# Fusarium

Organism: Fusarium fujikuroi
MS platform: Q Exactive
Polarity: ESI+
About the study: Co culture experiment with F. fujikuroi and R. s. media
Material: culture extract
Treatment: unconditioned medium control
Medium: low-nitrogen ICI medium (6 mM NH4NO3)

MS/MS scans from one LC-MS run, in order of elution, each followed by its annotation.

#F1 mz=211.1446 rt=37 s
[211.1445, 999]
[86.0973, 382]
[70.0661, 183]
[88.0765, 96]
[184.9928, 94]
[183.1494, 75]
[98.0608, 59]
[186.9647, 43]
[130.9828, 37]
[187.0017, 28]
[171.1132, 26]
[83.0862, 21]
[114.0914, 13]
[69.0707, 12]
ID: Assigned ions: 183.1494 C10H19N2O+, 171.1132 C8H15N2O2+, 98.0608 C5H8NO+, 88.0765 C4H10NO+, 86.0973 C5H12N+, 70.0661 C4H8N+. Ion C11H19N2O2+, likely [M+H]+ of C11H18N2O2; structure open. Class: Carboxylic acids and derivatives. (p = 0.97).
Ranked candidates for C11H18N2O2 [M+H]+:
  0.15 Cyclo(proline-leucine), CC(C)CC1NC(=O)C2CCCN2C1=O
  0.85 something else

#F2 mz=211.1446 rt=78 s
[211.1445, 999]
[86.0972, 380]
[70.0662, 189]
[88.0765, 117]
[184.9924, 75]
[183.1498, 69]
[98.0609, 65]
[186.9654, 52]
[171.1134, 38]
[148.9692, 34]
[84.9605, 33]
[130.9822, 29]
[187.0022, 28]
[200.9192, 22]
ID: Fragments: 183.1498 C10H19N2O+, 88.0765 C4H10NO+, 86.0972 C5H12N+, 70.0662 C4H8N+. Ion C11H19N2O2+, likely [M+H]+ of C11H18N2O2; structure open. Class: Carboxylic acids and derivatives. (p = 0.97).
Ranked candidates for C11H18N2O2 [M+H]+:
  0.15 Cyclo(proline-leucine), CC(C)CC1NC(=O)C2CCCN2C1=O
  0.85 something else

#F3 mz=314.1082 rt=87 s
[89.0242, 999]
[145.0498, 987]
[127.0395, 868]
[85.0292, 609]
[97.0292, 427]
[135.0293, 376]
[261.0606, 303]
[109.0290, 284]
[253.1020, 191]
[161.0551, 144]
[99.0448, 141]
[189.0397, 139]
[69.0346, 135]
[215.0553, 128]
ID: Fragment formulas: 145.0498 C6H9O4+, 127.0395 C6H7O3+, 89.0242 C3H5O3+, 85.0292 C4H5O2+. Ion C10H20NO10+, likely [M+NH4]+ of C10H16O10; structure open. (p = 0.97).
Ranked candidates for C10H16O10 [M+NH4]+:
  0.10 O=CC(OC(=O)C(O)CC(=O)O)C(O)C(O)C(O)CO
  0.09 O=C(CC(O)C(=O)O)OCC1OC(O)C(O)C(O)C1O (in silico)
  0.07 O=C(O)CC(O)C(=O)OCC1OC(O)C(O)C(O)C1O
  0.74 something else

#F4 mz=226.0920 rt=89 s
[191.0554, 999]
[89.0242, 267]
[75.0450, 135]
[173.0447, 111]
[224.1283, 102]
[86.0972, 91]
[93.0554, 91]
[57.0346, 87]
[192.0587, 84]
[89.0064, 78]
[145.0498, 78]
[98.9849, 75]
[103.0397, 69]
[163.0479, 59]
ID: Assigned ions: 191.0554 C7H11O6+, 89.0242 C3H5O3+. Ion C7H16NO7+, likely [M+NH4]+ of C7H12O7; structure open. (p = 0.98)

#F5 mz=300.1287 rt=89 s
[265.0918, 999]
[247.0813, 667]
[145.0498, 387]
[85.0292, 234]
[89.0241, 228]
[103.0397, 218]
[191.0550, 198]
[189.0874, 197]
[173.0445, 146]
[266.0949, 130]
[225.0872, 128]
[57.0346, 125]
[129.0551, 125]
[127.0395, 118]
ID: Peaks explained: 265.0918 C10H17O8+, 247.0813 C10H15O7+, 145.0498 C6H9O4+, 103.0397 C4H7O3+, 89.0241 C3H5O3+, 85.0292 C4H5O2+. Ion C10H22NO9+, likely [M+NH4]+ of C10H18O9; structure open. (p = 0.96)

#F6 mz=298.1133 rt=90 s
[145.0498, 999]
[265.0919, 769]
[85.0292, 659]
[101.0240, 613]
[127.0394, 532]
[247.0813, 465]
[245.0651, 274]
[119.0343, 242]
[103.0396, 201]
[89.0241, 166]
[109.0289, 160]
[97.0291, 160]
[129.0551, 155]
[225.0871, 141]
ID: Peaks explained: 145.0498 C6H9O4+, 85.0292 C4H5O2+. Ion C10H20NO9+, likely [M+NH4]+ of C10H16O9; structure open. (p = 0.98)

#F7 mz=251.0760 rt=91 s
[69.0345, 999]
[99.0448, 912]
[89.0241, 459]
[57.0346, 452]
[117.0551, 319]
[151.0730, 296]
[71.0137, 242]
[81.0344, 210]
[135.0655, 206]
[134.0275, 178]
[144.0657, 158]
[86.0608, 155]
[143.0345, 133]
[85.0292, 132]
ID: Fragments: 99.0448 C5H7O2+, 89.0241 C3H5O3+, 69.0345 C4H5O+, 57.0346 C3H5O+. Ion formula C9H15O8+; adduct and structure open. (p = 0.98)

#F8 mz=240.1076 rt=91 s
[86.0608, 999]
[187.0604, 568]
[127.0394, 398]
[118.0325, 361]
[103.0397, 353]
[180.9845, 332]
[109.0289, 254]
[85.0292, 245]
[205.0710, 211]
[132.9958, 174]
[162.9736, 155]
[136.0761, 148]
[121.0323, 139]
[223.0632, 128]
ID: Fragments: 187.0604 C8H11O5+, 127.0394 C6H7O3+, 103.0397 C4H7O3+. Ion formula C8H18NO7+; adduct and structure open. (p = 1.00)

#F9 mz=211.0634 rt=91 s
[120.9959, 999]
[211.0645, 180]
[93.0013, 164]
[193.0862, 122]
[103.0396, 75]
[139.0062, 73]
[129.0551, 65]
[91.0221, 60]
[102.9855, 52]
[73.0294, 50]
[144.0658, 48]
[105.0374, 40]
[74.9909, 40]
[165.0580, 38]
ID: Fragments: 120.9959 C3H5O3S+, 93.0013 C2H5O2S+. Tentative composition C7H15O5S+. (p = 0.65)

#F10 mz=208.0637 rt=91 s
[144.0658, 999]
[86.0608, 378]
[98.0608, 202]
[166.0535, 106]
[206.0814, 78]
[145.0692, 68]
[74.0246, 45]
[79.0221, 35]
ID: Main product ions: 144.0658 C6H10NO3+, 98.0608 C5H8NO+, 86.0608 C4H8NO+. Ion C7H14NO4S+, likely [M+H]+ of C7H13NO4S; structure open. Class: Carboxylic acids and derivatives. (p = 0.99).
Ranked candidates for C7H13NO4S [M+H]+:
  0.20 N-Acetylmethionine sulfoxide, CC(=O)NC(CCS(C)=O)C(=O)O
  0.80 something else

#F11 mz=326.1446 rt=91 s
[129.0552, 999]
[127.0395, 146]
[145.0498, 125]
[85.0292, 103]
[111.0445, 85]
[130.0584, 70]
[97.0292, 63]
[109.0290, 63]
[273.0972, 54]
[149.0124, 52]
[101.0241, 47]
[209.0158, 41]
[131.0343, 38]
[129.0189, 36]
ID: Fragment formulas: 129.0552 C6H9O3+, 127.0395 C6H7O3+. Ion C12H24NO9+, likely [M+NH4]+ of C12H20O9; structure open. (p = 0.96)

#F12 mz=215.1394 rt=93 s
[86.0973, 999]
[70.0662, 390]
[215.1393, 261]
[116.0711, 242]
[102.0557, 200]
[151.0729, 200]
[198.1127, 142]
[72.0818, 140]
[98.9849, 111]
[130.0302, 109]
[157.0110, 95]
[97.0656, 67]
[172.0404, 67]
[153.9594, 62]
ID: Assigned ions: 198.1127 C10H16NO3+, 116.0711 C5H10NO2+, 102.0557 C4H8NO2+, 86.0973 C5H12N+, 72.0818 C4H10N+, 70.0662 C4H8N+. Ion C10H19N2O3+, likely [M+H]+ of C10H18N2O3; structure open. Class: Carboxylic acids and derivatives. (p = 0.94)

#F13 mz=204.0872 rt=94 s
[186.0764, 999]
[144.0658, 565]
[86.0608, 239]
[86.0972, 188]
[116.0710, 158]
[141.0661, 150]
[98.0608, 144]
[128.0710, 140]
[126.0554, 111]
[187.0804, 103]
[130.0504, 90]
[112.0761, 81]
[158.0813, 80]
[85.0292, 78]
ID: Fragments: 186.0764 C8H12NO4+, 144.0658 C6H10NO3+, 86.0972 C5H12N+, 86.0608 C4H8NO+. Ion formula C8H14NO5+; adduct and structure open. (p = 1.00)

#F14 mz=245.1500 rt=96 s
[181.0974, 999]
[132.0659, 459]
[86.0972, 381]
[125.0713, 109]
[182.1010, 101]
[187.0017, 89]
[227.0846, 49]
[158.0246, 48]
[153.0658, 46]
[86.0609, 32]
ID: Peaks explained: 181.0974 C9H13N2O2+, 132.0659 C5H10NO3+, 125.0713 C6H9N2O+, 86.0972 C5H12N+. Ion C11H21N2O4+, likely [M+H]+ of C11H20N2O4; structure open. Class: Carboxylic acids and derivatives. (p = 0.98).
Ranked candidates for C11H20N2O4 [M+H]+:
  0.10 CC(C)CC(N)C(=O)N1CC(O)CC1C(=O)O
  0.07 isoleucyl-hydroxyproline, CCC(C)C(N)C(=O)N1CC(O)CC1C(=O)O
  0.83 something else

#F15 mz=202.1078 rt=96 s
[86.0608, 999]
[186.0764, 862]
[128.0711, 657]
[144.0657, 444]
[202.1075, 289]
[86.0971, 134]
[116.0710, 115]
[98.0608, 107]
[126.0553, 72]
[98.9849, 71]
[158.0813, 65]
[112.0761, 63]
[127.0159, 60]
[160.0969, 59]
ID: Ion formula C9H16NO4+; adduct and structure open. (p = 0.99)

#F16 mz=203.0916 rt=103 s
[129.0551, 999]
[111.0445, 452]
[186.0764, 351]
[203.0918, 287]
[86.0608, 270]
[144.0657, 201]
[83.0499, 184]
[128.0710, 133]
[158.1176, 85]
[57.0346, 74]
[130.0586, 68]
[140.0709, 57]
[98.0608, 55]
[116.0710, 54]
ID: Ion formula C9H15O5+; adduct and structure open. Another ion of the same compound would help confirm this. (p = 0.91)

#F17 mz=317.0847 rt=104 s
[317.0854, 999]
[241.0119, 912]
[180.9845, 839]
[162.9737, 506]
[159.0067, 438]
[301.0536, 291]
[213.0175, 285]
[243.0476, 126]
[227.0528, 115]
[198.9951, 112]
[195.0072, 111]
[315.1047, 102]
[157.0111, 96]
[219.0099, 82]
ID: No confident match or formula.

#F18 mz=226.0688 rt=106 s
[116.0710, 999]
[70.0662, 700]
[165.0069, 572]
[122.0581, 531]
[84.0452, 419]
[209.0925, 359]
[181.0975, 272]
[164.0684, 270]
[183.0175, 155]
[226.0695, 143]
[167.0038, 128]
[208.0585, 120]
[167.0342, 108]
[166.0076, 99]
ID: Ion formula C8H13NNaO5+; adduct and structure open. Another ion of the same compound would help confirm this. (p = 0.91)

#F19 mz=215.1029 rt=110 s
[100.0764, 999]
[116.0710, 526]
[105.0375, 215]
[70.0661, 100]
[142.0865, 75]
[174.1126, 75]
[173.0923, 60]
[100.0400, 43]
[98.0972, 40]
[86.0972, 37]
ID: Main product ions: 116.0710 C5H10NO2+, 100.0764 C5H10NO+. Ion C9H15N2O4+, likely [M+H]+ of C9H14N2O4; structure open. Class: Carboxylic acids and derivatives. (p = 0.97).
Ranked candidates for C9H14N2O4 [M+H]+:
  0.50 1-(2-acetamidoacetyl)pyrrolidine-2-carboxylic acid, CC(=O)NCC(=O)N1CCCC1C(=O)O
  0.50 something else

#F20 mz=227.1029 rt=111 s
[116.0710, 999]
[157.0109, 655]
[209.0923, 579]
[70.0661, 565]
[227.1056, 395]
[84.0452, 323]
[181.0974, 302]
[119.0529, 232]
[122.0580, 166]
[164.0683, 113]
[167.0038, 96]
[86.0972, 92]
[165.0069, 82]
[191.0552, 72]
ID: Fragment formulas: 209.0923 C10H13N2O3+, 116.0710 C5H10NO2+, 70.0661 C4H8N+. Ion C10H15N2O4+, likely [M+H]+ of C10H14N2O4; structure open. Class: Carboxylic acids and derivatives. (p = 0.93).
Ranked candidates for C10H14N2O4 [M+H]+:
  0.22 PyroGlu-Pro, O=C1CCC(C(=O)N2CCCC2C(=O)O)N1
  0.78 something else
